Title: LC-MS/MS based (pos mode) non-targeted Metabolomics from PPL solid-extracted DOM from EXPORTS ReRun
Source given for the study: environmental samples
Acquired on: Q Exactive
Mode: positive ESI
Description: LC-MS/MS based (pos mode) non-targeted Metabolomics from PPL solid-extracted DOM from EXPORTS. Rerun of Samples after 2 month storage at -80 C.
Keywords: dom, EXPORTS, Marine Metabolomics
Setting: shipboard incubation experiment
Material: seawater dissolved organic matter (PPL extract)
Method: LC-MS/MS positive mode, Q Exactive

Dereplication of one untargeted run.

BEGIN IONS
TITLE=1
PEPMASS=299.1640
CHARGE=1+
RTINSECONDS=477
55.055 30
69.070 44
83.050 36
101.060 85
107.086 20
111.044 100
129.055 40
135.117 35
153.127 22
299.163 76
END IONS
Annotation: Composition C19H23O3+; not identified further.
Peak formulas, by exact mass: 55.055 C4H7+; 69.070 C5H9+; 83.050 C5H7O+; 101.060 C5H9O2+ loss of C14H14O; 107.086 C8H11+ loss of C11H12O3; 111.044 C6H7O2+ loss of C13H16O; 129.055 C6H9O3+ loss of C13H14; 135.117 C10H15+ loss of C9H8O3; 153.127 C10H17O+ loss of C9H6O2; 299.163 C19H23O3+ (precursor)

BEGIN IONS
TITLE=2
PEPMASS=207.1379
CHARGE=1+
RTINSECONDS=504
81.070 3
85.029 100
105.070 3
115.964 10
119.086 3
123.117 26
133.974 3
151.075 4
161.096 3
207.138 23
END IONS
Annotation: Composition C13H19O2+; not identified further.
Peak formulas, by exact mass: 85.029 C4H5O2+ loss of C9H14; 123.117 C9H15+ loss of C4H4O2; 207.138 C13H19O2+ (precursor)

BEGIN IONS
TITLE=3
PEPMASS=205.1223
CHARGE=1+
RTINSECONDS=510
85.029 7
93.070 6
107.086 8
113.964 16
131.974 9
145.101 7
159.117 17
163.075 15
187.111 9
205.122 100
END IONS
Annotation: Composition C13H17O2+; not identified further.
Peak formulas, by exact mass: 85.029 C4H5O2+ loss of C9H12; 93.070 C7H9+ loss of C6H8O2; 107.086 C8H11+ loss of C5H6O2; 145.101 C11H13+ loss of C2H4O2; 159.117 C12H15+ loss of CH2O2; 163.075 C10H11O2+ loss of C3H6; 205.122 C13H17O2+ (precursor)

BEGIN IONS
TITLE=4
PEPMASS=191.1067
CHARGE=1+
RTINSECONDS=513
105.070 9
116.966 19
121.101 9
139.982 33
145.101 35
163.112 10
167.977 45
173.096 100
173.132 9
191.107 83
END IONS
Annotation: Composition C12H15O2+; not identified further.
Peak formulas, by exact mass: 105.070 C8H9+ loss of C4H6O2; 121.101 C9H13+ loss of C3H2O2; 145.101 C11H13+ loss of CH2O2; 163.112 C11H15O+ loss of CO; 173.096 C12H13O+ loss of H2O; 191.107 C12H15O2+ (precursor)
Structure candidates for C12H14O2 [M+H]+, most likely first: Ligustilide, CCCC=C1OC(=O)C2=C1CCC=C2, p=0.14; not listed, p=0.86

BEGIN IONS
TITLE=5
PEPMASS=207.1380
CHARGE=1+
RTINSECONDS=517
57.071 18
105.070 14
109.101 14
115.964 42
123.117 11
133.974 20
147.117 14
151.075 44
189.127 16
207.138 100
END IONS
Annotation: Composition C13H19O2+; not identified further.
Peak formulas, by exact mass: 57.071 C4H9+ loss of C9H10O2; 105.070 C8H9+ loss of C5H10O2; 109.101 C8H13+ loss of C5H6O2; 123.117 C9H15+ loss of C4H4O2; 147.117 C11H15+ loss of C2H4O2; 151.075 C9H11O2+ loss of C4H8; 189.127 C13H17O+ loss of H2O; 207.138 C13H19O2+ (precursor)
